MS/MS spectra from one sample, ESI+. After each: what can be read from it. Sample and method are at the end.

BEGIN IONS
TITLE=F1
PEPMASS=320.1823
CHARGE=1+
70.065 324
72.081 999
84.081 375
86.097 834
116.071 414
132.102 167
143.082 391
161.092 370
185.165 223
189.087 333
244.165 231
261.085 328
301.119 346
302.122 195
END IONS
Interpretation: Ion C13H26N3O6+, likely [M+H]+ of C13H25N3O6; structure open. tR 40 s.
Peak formulas, by exact mass: 244.165 = C11H22N3O3+ (C2H4O3 lost); 189.087 = C7H13N2O4+; 185.165 = C10H21N2O+; 161.092 = C6H13N2O3+; 143.082 = C6H11N2O2+; 132.102 = C6H14NO2+; 116.071 = C5H10NO2+; 86.097 = C5H12N+; 84.081 = C5H10N+; 72.081 = C4H10N+; 70.065 = C4H8N+
Structure candidates for C13H25N3O6 [M+H]+, most likely first: Ser-Thr-Ile, CCC(C)C(NC(=O)C(NC(=O)C(N)CO)C(C)O)C(=O)O 11%; Ser-Thr-Leu, CC(C)CC(NC(=O)C(NC(=O)C(N)CO)C(C)O)C(=O)O 9%; not listed 80%

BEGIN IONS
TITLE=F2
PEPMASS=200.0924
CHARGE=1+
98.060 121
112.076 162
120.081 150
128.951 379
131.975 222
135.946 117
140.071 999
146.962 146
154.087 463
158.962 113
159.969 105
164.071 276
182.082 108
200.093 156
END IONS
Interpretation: Composition C9H14NO4+; not identified further. tR 41 s.
Peak formulas, by exact mass: 200.093 = precursor; 182.082 = C9H12NO3+ (H2O lost); 164.071 = C9H10NO2+ (2 H2O lost); 154.087 = C8H12NO2+ (CH2O2 lost); 140.071 = C7H10NO2+ (C2H4O2 lost); 120.081 = C8H10N+ (CH4O4 lost); 112.076 = C6H10NO+ (C3H4O3 lost); 98.060 = C5H8NO+

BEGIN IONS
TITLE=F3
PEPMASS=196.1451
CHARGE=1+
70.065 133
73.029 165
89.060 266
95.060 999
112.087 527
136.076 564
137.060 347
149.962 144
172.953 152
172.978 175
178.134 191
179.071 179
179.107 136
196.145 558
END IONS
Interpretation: Ion C10H18N3O+, likely [M+H]+ of C10H17N3O; structure open. tR 41 s.
Peak formulas, by exact mass: 196.145 = precursor; 178.134 = C10H16N3+ (H2O lost); 136.076 = C8H10NO+ (C2H8N2 lost); 112.087 = C5H10N3+ (C5H8O lost); 95.060 = C5H7N2+; 70.065 = C4H8N+

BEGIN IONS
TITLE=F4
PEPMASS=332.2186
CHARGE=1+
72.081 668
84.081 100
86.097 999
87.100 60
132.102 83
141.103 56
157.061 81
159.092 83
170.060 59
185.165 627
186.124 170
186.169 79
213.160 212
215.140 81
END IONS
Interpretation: Ion C15H30N3O5+, likely [M+H]+ of C15H29N3O5; structure open. tR 44 s.
Peak formulas, by exact mass: 215.140 = C10H19N2O3+; 213.160 = C11H21N2O2+; 186.124 = C8H16N3O2+; 185.165 = C10H21N2O+; 170.060 = C11H8NO+; 159.092 = C10H11N2+; 157.061 = C6H9N2O3+; 141.103 = C7H13N2O+; 132.102 = C6H14NO2+; 86.097 = C5H12N+; 84.081 = C5H10N+; 72.081 = C4H10N+
Structure candidates for C15H29N3O5 [M+H]+, most likely first: Leu-Val-Thr, CC(C)CC(N)C(=O)NC(C(=O)NC(C(=O)O)C(C)O)C(C)C 9%; Ile-Val-Thr, CCC(C)C(N)C(=O)NC(C(=O)NC(C(=O)O)C(C)O)C(C)C 3%; not listed 88%

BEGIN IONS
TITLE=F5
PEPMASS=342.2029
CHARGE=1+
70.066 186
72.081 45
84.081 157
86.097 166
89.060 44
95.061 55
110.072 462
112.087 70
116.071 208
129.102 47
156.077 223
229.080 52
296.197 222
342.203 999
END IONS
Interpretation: Composition C16H28N3O5+; not identified further. This ion alone may not settle the call. tR 46 s.
Peak formulas, by exact mass: 342.203 = precursor; 296.197 = C15H26N3O3+ (CH2O2 lost); 156.077 = C6H10N3O2+; 129.102 = C6H13N2O+; 116.071 = C5H10NO2+; 112.087 = C5H10N3+; 110.072 = C5H8N3+; 95.061 = C5H7N2+; 89.060 = C4H9O2+; 86.097 = C5H12N+; 84.081 = C5H10N+; 72.081 = C4H10N+; 70.066 = C4H8N+

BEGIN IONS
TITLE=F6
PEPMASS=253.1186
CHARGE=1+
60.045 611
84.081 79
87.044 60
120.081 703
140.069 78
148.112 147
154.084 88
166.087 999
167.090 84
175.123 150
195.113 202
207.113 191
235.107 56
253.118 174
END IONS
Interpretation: Level 3: C12H16N2O4 | [M+H]+ | Ser-phe or isomer | NC(CO)C(=O)NC(Cc1ccccc1)C(=O)O. tR 47 s.
Peak formulas, by exact mass: 253.118 = precursor; 235.107 = C12H15N2O3+ (H2O lost); 207.113 = C11H15N2O2+ (CH2O2 lost); 195.113 = C10H15N2O2+ (C2H2O2 lost); 166.087 = C9H12NO2+ (C3H5NO2 lost); 120.081 = C8H10N+; 84.081 = C5H10N+; 60.045 = C2H6NO+

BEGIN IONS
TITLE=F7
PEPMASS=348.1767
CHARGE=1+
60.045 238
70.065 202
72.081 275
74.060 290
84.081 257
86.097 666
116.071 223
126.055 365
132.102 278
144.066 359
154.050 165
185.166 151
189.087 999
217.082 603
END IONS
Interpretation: Ion C14H26N3O7+, likely [M+H]+ of C14H25N3O7; structure open. tR 47 s.
Peak formulas, by exact mass: 217.082 = C8H13N2O5+; 189.087 = C7H13N2O4+; 185.166 = C10H21N2O+; 154.050 = C7H8NO3+; 144.066 = C6H10NO3+; 132.102 = C6H14NO2+; 126.055 = C6H8NO2+; 116.071 = C5H10NO2+; 86.097 = C5H12N+; 84.081 = C5H10N+; 74.060 = C3H8NO+; 72.081 = C4H10N+; 70.065 = C4H8N+; 60.045 = C2H6NO+

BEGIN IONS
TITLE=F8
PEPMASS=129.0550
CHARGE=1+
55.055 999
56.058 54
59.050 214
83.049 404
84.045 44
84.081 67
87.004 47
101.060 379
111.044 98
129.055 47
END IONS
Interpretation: Composition C6H9O3+; not identified further. Possibly formed in the source. tR 48 s.
Peak formulas, by exact mass: 129.055 = precursor; 111.044 = C6H7O2+ (H2O lost); 101.060 = C5H9O2+ (CO lost); 83.049 = C5H7O+ (CH2O2 lost); 59.050 = C3H7O+ (C3H2O2 lost); 55.055 = C4H7+ (C2H2O3 lost)

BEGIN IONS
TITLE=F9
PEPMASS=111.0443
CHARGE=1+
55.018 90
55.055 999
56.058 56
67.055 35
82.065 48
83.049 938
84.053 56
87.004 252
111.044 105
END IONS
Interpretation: Composition C6H7O2+; not identified further. Possibly formed in the source. tR 48 s.
Peak formulas, by exact mass: 111.044 = precursor; 83.049 = C5H7O+ (CO lost); 55.055 = C4H7+ (C2O2 lost); 55.018 = C3H3O+ (C3H4O lost)

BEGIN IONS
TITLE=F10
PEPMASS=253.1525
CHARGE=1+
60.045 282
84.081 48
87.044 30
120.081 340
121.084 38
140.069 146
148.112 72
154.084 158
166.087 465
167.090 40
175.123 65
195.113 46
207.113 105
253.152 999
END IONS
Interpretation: Ion C11H22N2NaO3+, likely [M+Na]+ of C11H22N2O3; structure open. Likely class: Carboxylic acids and derivatives. tR 49 s.
Peak formulas, by exact mass: 253.152 = precursor; 175.123 = C11H15N2+ (H7NaO3 lost); 166.087 = C9H12NO2+ (C2H10NNaO lost); 154.084 = C6H13NNaO2+ (C5H9NO lost); 148.112 = C10H14N+; 140.069 = C5H11NNaO2+; 120.081 = C8H10N+; 87.044 = C4H7O2+; 84.081 = C5H10N+; 60.045 = C2H6NO+
Structure candidates for C11H22N2O3 [M+Na]+, most likely first: ValylIsoleucine, CCC(C)C(NC(=O)C(N)C(C)C)C(=O)O 5%; Valylleucine, CC(C)CC(NC(=O)C(N)C(C)C)C(=O)O 4%; H-Ile-Val-OH, CCC(C)C(N)C(=O)NC(C(=O)O)C(C)C 3%; Leucylvaline, CC(C)CC(N)C(=O)NC(C(=O)O)C(C)C 3%; not listed 85%

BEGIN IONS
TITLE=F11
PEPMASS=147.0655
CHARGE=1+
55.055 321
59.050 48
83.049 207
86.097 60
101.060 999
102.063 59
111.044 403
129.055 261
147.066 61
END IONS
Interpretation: [M+H]+ of adipic acid (C6H10O4); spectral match. C(CCC(=O)O)CC(=O)O. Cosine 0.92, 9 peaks. tR 51 s.
Peak formulas, by exact mass: 147.066 = precursor; 129.055 = C6H9O3+ (H2O lost); 111.044 = C6H7O2+ (2 H2O lost); 101.060 = C5H9O2+ (CH2O2 lost); 83.049 = C5H7O+ (CH2O2 + H2O lost); 59.050 = C3H7O+ (C3H4O3 lost); 55.055 = C4H7+ (C2H4O4 lost)

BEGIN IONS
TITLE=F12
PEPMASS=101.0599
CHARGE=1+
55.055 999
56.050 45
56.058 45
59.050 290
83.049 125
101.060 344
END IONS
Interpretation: Composition C5H9O2+; not identified further. Possibly formed in the source. Possibly an in-source product of F8. tR 52 s.
Peak formulas, by exact mass: 101.060 = precursor; 83.049 = C5H7O+ (H2O lost); 59.050 = C3H7O+ (C2H2O lost); 55.055 = C4H7+ (CH2O2 lost)

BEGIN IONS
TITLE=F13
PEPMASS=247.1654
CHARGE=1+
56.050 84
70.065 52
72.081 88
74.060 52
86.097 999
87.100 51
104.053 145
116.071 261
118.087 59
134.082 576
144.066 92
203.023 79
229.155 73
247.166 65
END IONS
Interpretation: Composition C11H23N2O4+; not identified further. tR 54 s.
Peak formulas, by exact mass: 247.166 = precursor; 229.155 = C11H21N2O3+ (H2O lost); 144.066 = C6H10NO3+; 134.082 = C5H12NO3+; 118.087 = C5H12NO2+; 116.071 = C5H10NO2+; 86.097 = C5H12N+; 74.060 = C3H8NO+; 72.081 = C4H10N+; 70.065 = C4H8N+; 56.050 = C3H6N+

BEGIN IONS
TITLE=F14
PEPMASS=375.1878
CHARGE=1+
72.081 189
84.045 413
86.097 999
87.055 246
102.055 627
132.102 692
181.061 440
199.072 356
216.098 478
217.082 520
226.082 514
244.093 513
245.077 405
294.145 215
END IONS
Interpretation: Ion C15H27N4O7+, likely [M+H]+ of C15H26N4O7; structure open. tR 55 s.
Peak formulas, by exact mass: 294.145 = C14H20N3O4+ (CH7NO3 lost); 245.077 = C9H13N2O6+; 244.093 = C9H14N3O5+; 226.082 = C9H12N3O4+; 217.082 = C8H13N2O5+; 216.098 = C8H14N3O4+; 199.072 = C8H11N2O4+; 181.061 = C8H9N2O3+; 132.102 = C6H14NO2+; 102.055 = C4H8NO2+; 87.055 = C3H7N2O+; 86.097 = C5H12N+; 84.045 = C4H6NO+; 72.081 = C4H10N+
Structure candidates for C15H26N4O7 [M+H]+, most likely first: Asn-Glu-Ile, CCC(C)C(NC(=O)C(CCC(=O)O)NC(=O)C(N)CC(N)=O)C(=O)O 9%; Asn-Glu-Leu, CC(C)CC(NC(=O)C(CCC(=O)O)NC(=O)C(N)CC(N)=O)C(=O)O 6%; not listed 85%

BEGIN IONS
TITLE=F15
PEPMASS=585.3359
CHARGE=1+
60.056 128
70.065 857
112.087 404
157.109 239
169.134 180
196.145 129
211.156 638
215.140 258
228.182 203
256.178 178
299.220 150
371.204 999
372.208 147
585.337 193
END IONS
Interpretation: Ion C25H45N8O8+, likely [M+H]+ of C25H44N8O8; structure open. tR 58 s.
Peak formulas, by exact mass: 585.337 = precursor; 371.204 = C15H27N6O5+; 299.220 = C13H27N6O2+; 256.178 = C11H22N5O2+; 228.182 = C10H22N5O+; 215.140 = C10H19N2O3+; 211.156 = C10H19N4O+; 196.145 = C10H18N3O+; 169.134 = C9H17N2O+; 157.109 = C6H13N4O+; 112.087 = C5H10N3+; 70.065 = C4H8N+
Structure candidates for C25H44N8O8 [M+H]+, most likely first: CC(C)C(NC(=O)C1CCCN1C(=O)C(CC(=O)O)NC(=O)C(NC(=O)C(N)CCCNC(=N)N)C(C)C)C(=O)O (in silico) 16%; not listed 84%

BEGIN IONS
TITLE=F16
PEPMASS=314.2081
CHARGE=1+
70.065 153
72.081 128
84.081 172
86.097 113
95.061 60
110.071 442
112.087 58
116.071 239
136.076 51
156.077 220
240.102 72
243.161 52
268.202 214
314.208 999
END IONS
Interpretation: Composition C15H28N3O4+; not identified further. tR 61 s.
Peak formulas, by exact mass: 314.208 = precursor; 268.202 = C14H26N3O2+ (CH2O2 lost); 156.077 = C6H10N3O2+; 136.076 = C8H10NO+; 116.071 = C5H10NO2+; 112.087 = C5H10N3+; 110.071 = C5H8N3+; 95.061 = C5H7N2+; 86.097 = C5H12N+; 84.081 = C5H10N+; 72.081 = C4H10N+; 70.065 = C4H8N+

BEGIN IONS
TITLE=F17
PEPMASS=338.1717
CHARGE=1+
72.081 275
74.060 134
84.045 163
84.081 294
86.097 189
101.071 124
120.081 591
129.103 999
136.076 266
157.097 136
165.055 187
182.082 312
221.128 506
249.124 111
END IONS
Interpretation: Ion C16H24N3O5+, likely [M+H]+ of C16H23N3O5; structure open. tR 63 s.
Peak formulas, by exact mass: 249.124 = C13H17N2O3+ (C3H7NO2 lost); 221.128 = C12H17N2O2+; 182.082 = C9H12NO3+; 165.055 = C9H9O3+; 157.097 = C7H13N2O2+; 136.076 = C8H10NO+; 129.103 = C6H13N2O+; 120.081 = C8H10N+; 101.071 = C4H9N2O+; 86.097 = C5H12N+; 84.081 = C5H10N+; 84.045 = C4H6NO+; 74.060 = C3H8NO+; 72.081 = C4H10N+
Structure candidates for C16H23N3O5 [M+H]+, most likely first: Gly-Val-Tyr, CC(C)C(NC(=O)CN)C(=O)NC(Cc1ccc(O)cc1)C(=O)O 19%; Val-Gly-Tyr, CC(C)C(N)C(=O)NCC(=O)NC(Cc1ccc(O)cc1)C(=O)O 4%; not listed 77%

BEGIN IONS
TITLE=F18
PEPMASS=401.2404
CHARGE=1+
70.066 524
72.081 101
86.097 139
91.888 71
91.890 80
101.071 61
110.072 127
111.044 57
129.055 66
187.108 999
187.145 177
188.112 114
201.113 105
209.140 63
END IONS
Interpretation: Ion C18H33N4O6+, likely [M+H]+ of C18H32N4O6; structure open. tR 77 s.
Peak formulas, by exact mass: 209.140 = C10H17N4O+; 187.145 = C9H19N2O2+; 187.108 = C8H15N2O3+; 129.055 = C6H9O3+; 111.044 = C6H7O2+; 110.072 = C5H8N3+; 101.071 = C4H9N2O+; 86.097 = C5H12N+; 72.081 = C4H10N+; 70.066 = C4H8N+
Structure candidates for C18H32N4O6 [M+H]+, most likely first: CCC(C)C(NC(=O)C(N)C(C)O)C(=O)N1CCCC1C(=O)NC(C)C(=O)O (in silico) 8%; CC(C)CC(NC(=O)C(N)C(C)O)C(=O)N1CCCC1C(=O)NC(C)C(=O)O (in silico) 6%; not listed 86%

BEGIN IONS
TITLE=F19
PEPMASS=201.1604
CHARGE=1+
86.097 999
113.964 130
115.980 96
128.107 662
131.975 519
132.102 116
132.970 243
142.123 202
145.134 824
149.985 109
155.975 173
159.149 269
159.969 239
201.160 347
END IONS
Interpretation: Ion C10H21N2O2+, likely [M+H]+ of C10H20N2O2; structure open. tR 81 s.
Peak formulas, by exact mass: 201.160 = precursor; 159.149 = C8H19N2O+ (C2H2O lost); 145.134 = C7H17N2O+ (C3H4O lost); 142.123 = C8H16NO+ (C2H5NO lost); 132.102 = C6H14NO2+ (C4H7N lost); 128.107 = C7H14NO+ (C3H7NO lost); 86.097 = C5H12N+
Structure candidates for C10H20N2O2 [M+H]+, most likely first: CCC(=O)NCCCCCNC(C)=O (in silico) 15%; not listed 85%

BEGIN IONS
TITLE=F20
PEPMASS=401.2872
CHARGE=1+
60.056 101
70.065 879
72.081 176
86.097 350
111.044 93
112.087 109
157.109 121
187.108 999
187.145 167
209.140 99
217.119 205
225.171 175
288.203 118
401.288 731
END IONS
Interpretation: Ion C18H37N6O4+, likely [M+H]+ of C18H36N6O4; structure open. tR 83 s.
Peak formulas, by exact mass: 401.288 = precursor; 288.203 = C12H26N5O3+; 225.171 = C11H21N4O+; 217.119 = C9H17N2O4+; 209.140 = C10H17N4O+; 187.145 = C9H19N2O2+; 187.108 = C8H15N2O3+; 157.109 = C6H13N4O+; 112.087 = C5H10N3+; 111.044 = C6H7O2+; 86.097 = C5H12N+; 72.081 = C4H10N+; 70.065 = C4H8N+

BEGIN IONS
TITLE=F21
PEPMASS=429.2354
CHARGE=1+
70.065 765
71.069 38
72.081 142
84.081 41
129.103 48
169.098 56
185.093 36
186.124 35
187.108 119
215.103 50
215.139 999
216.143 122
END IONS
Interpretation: Ion C19H33N4O7+, likely [M+H]+ of C19H32N4O7; structure open. tR 84 s.
Peak formulas, by exact mass: 215.139 = C10H19N2O3+; 215.103 = C9H15N2O4+; 187.108 = C8H15N2O3+; 169.098 = C8H13N2O2+; 129.103 = C6H13N2O+; 84.081 = C5H10N+; 72.081 = C4H10N+; 70.065 = C4H8N+
Structure candidates for C19H32N4O7 [M+H]+, most likely first: CC(C)C(N)C(=O)NC(CC(=O)O)C(=O)N1CCCC1C(=O)NC(C(=O)O)C(C)C (in silico) 22%; not listed 78%

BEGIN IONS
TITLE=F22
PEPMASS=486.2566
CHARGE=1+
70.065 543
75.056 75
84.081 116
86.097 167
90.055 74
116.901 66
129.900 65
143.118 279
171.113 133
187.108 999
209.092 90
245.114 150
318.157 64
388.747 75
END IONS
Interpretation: Ion C21H36N5O8+, likely [M+H]+ of C21H35N5O8; structure open. tR 87 s.
Peak formulas, by exact mass: 245.114 = C10H17N2O5+; 209.092 = C10H13N2O3+; 187.108 = C8H15N2O3+; 171.113 = C8H15N2O2+; 143.118 = C7H15N2O+; 90.055 = C3H8NO2+; 86.097 = C5H12N+; 84.081 = C5H10N+; 75.056 = C2H7N2O+; 70.065 = C4H8N+

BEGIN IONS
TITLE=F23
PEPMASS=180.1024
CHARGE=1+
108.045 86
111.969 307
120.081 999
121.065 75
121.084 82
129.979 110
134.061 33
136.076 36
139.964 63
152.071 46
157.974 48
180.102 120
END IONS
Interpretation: [M+H]+ of C10H13NO2: Methyl l-phenylalaninate, COC(=O)C(N)Cc1ccccc1. tR 90 s.
Peak formulas, by exact mass: 180.102 = precursor; 152.071 = C8H10NO2+ (C2H4 lost); 121.065 = C8H9O+ (C2H5NO lost); 120.081 = C8H10N+ phenylalanine immonium; 108.045 = C6H6NO+ (C4H8O lost)
Structure candidates for C10H13NO2 [M+H]+, most likely first: Methyl l-phenylalaninate, COC(=O)C(N)Cc1ccccc1 92%; not listed 8%

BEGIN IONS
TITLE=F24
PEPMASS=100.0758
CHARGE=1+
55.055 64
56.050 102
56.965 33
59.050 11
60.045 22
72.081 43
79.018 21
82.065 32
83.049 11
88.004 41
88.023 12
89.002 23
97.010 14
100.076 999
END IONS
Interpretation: Composition C5H10NO+; not identified further. tR 92 s.
Peak formulas, by exact mass: 100.076 = precursor; 83.049 = C5H7O+ (NH3 lost); 82.065 = C5H8N+ (H2O lost); 72.081 = C4H10N+ (CO lost); 60.045 = C2H6NO+ (C3H4 lost); 59.050 = C3H7O+ (C2H3N lost); 56.050 = C3H6N+ (C2H4O lost); 55.055 = C4H7+ (CH3NO lost)

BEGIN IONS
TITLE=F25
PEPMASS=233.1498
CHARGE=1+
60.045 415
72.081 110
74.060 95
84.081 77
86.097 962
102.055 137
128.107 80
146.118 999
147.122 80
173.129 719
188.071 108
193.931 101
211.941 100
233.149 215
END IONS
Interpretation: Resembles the [M+H]+ spectrum of Ser-Ile (CCC(C)C(NC(=O)C(N)CO)C(=O)O, m/z 219.1339); the precursor differs by +CH2. Formula C10H20N2O4, [M+H]+. Suggests one more CH2 (methylated form or homolog). Treat the relationship as a lead only. tR 97 s.
Peak formulas, by exact mass: 233.149 = precursor; 173.129 = C8H17N2O2+ (C2H4O2 lost); 146.118 = C7H16NO2+ (C3H5NO2 lost); 128.107 = C7H14NO+; 102.055 = C4H8NO2+; 86.097 = C5H12N+; 84.081 = C5H10N+; 74.060 = C3H8NO+; 72.081 = C4H10N+; 60.045 = C2H6NO+

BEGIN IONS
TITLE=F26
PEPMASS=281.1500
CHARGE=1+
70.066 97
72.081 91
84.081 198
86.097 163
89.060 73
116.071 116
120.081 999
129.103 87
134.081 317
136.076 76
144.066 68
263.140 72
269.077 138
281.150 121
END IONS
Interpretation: Ion C14H21N2O4+, likely [M+H]+ of C14H20N2O4; structure open. tR 117 s.
Peak formulas, by exact mass: 281.150 = precursor; 263.140 = C14H19N2O3+ (H2O lost); 144.066 = C6H10NO3+; 136.076 = C8H10NO+; 134.081 = C5H12NO3+; 129.103 = C6H13N2O+; 120.081 = C8H10N+; 116.071 = C5H10NO2+; 86.097 = C5H12N+; 84.081 = C5H10N+; 72.081 = C4H10N+; 70.066 = C4H8N+
Structure candidates for C14H20N2O4 [M+H]+, most likely first: COC(=O)C(NC(=O)C(N)Cc1ccccc1)C(C)O (in silico) 21%; not listed 79%

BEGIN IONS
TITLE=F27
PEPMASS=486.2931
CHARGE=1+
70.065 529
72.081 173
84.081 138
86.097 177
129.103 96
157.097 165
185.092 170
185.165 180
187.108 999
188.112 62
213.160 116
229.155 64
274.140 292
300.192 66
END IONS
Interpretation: Ion C22H40N5O7+, likely [M+H]+ of C22H39N5O7; structure open. tR 118 s.
Peak formulas, by exact mass: 300.192 = C14H26N3O4+; 274.140 = C11H20N3O5+; 229.155 = C11H21N2O3+; 213.160 = C11H21N2O2+; 187.108 = C8H15N2O3+; 185.165 = C10H21N2O+; 185.092 = C8H13N2O3+; 157.097 = C7H13N2O2+; 129.103 = C6H13N2O+; 86.097 = C5H12N+; 84.081 = C5H10N+; 72.081 = C4H10N+; 70.065 = C4H8N+
Structure candidates for C22H39N5O7 [M+H]+, most likely first: CC(C)CC(NC(=O)C(N)C(C)C)C(=O)NC(CO)C(=O)N1CCCC1C(=O)NC(C)C(=O)O 11%; CCC(C)C(NC(=O)C(N)C(C)C)C(=O)NC(CO)C(=O)N1CCCC1C(=O)NC(C)C(=O)O (in silico) 3%; not listed 86%

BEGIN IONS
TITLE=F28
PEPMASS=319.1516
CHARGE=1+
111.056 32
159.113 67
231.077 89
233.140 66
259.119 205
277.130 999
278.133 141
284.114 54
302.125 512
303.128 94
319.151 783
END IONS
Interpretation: Ion formula probably C14H19N6O3+. tR 120 s.
Peak formulas, by exact mass: 319.151 = precursor; 302.125 = C14H16N5O3+ (NH3 lost); 284.114 = C14H14N5O2+ (H2O + NH3 lost); 277.130 = C13H17N4O3+ (CH2N2 lost); 259.119 = C13H15N4O2+ (CH4N2O lost); 233.140 = C12H17N4O+ (C2H2N2O2 lost); 231.077 = C12H11N2O3+ (C2H8N4 lost); 159.113 = C7H15N2O2+

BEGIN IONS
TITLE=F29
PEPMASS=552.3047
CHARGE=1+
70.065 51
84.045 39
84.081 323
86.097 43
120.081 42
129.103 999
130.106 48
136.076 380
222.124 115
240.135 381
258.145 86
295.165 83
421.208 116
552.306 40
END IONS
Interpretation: Ion C26H42N5O8+, likely [M+H]+ of C26H41N5O8; structure open. Likely class: Polypeptides. tR 122 s.
Peak formulas, by exact mass: 552.306 = precursor; 421.208 = C20H29N4O6+; 295.165 = C15H23N2O4+; 258.145 = C11H20N3O4+; 240.135 = C11H18N3O3+; 222.124 = C11H16N3O2+; 136.076 = C8H10NO+; 129.103 = C6H13N2O+; 120.081 = C8H10N+; 86.097 = C5H12N+; 84.081 = C5H10N+; 70.065 = C4H8N+
Structure candidates for C26H41N5O8 [M+H]+, most likely first: CCC(C)C(NC(=O)C(Cc1ccc(O)cc1)NC(=O)C(CCCCN)NC(=O)C(N)CCC(=O)O)C(=O)O (in silico) 6%; CC(C)CC(NC(=O)C(Cc1ccc(O)cc1)NC(=O)C(CCCCN)NC(=O)C(N)CCC(=O)O)C(=O)O (in silico) 5%; not listed 89%

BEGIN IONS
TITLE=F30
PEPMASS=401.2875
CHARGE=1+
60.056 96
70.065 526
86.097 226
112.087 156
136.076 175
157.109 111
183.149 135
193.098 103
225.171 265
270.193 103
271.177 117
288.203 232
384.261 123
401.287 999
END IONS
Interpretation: Ion C18H37N6O4+, likely [M+H]+ of C18H36N6O4; structure open. tR 122 s.
Peak formulas, by exact mass: 401.287 = precursor; 384.261 = C18H34N5O4+ (NH3 lost); 288.203 = C12H26N5O3+; 271.177 = C12H23N4O3+; 270.193 = C12H24N5O2+; 225.171 = C11H21N4O+; 193.098 = C10H13N2O2+; 183.149 = C10H19N2O+; 157.109 = C6H13N4O+; 136.076 = C8H10NO+; 112.087 = C5H10N3+; 86.097 = C5H12N+; 70.065 = C4H8N+
Structure candidates for C18H36N6O4 [M+H]+, most likely first: Arg-Ile-Ile, CCC(C)C(NC(=O)C(NC(=O)C(N)CCCN=C(N)N)C(C)CC)C(=O)O 8%; Arg-Ile-Leu, CCC(C)C(NC(=O)C(N)CCCN=C(N)N)C(=O)NC(CC(C)C)C(=O)O 4%; Arg-Leu-Ile, CCC(C)C(NC(=O)C(CC(C)C)NC(=O)C(N)CCCN=C(N)N)C(=O)O 4%; not listed 84%

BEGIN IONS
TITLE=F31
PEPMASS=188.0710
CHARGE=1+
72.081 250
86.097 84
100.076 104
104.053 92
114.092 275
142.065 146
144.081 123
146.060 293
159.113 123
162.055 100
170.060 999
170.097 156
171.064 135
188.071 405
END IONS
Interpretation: Composition C11H10NO2+; not identified further. Possibly formed in the source. tR 124 s.
Peak formulas, by exact mass: 188.071 = precursor; 170.060 = C11H8NO+ (H2O lost); 162.055 = C9H8NO2+ (C2H2 lost); 146.060 = C9H8NO+ (C2H2O lost); 144.081 = C10H10N+ (CO2 lost); 142.065 = C10H8N+ (CH2O2 lost)

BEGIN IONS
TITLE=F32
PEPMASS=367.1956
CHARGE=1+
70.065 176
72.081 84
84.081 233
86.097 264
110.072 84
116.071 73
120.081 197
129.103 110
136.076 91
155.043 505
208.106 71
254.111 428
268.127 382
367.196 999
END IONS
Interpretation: Ion C15H28N4NaO5+, likely [M+Na]+ of C15H28N4O5; structure open. tR 125 s.
Peak formulas, by exact mass: 367.196 = precursor; 268.127 = C10H19N3NaO4+ (C5H9NO lost); 254.111 = C9H17N3NaO4+; 208.106 = C8H15N3NaO2+; 155.043 = C4H8N2NaO3+; 136.076 = C8H10NO+; 129.103 = C6H13N2O+; 120.081 = C8H10N+; 116.071 = C5H10NO2+; 110.072 = C5H8N3+; 86.097 = C5H12N+; 84.081 = C5H10N+; 72.081 = C4H10N+; 70.065 = C4H8N+

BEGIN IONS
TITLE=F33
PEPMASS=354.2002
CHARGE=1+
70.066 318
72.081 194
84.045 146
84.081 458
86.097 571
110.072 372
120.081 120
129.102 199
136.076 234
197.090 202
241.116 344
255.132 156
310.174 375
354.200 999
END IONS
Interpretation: Ion C15H29N3NaO5+, likely [M+Na]+ of C15H29N3O5; structure open. tR 125 s.
Peak formulas, by exact mass: 354.200 = precursor; 310.174 = C13H25N3NaO4+ (C2H4O lost); 255.132 = C10H20N2NaO4+ (C5H9NO lost); 241.116 = C9H18N2NaO4+; 197.090 = C7H14N2NaO3+; 136.076 = C8H10NO+; 129.102 = C6H13N2O+; 120.081 = C8H10N+; 110.072 = C5H8N3+; 86.097 = C5H12N+; 84.081 = C5H10N+; 84.045 = C4H6NO+; 72.081 = C4H10N+; 70.066 = C4H8N+

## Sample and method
Organism or sample type: Homo sapiens
Instrument: Q Exactive
Preparation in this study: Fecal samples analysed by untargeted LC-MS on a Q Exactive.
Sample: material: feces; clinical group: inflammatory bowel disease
Title: IBD Stool Samples Metabolomics
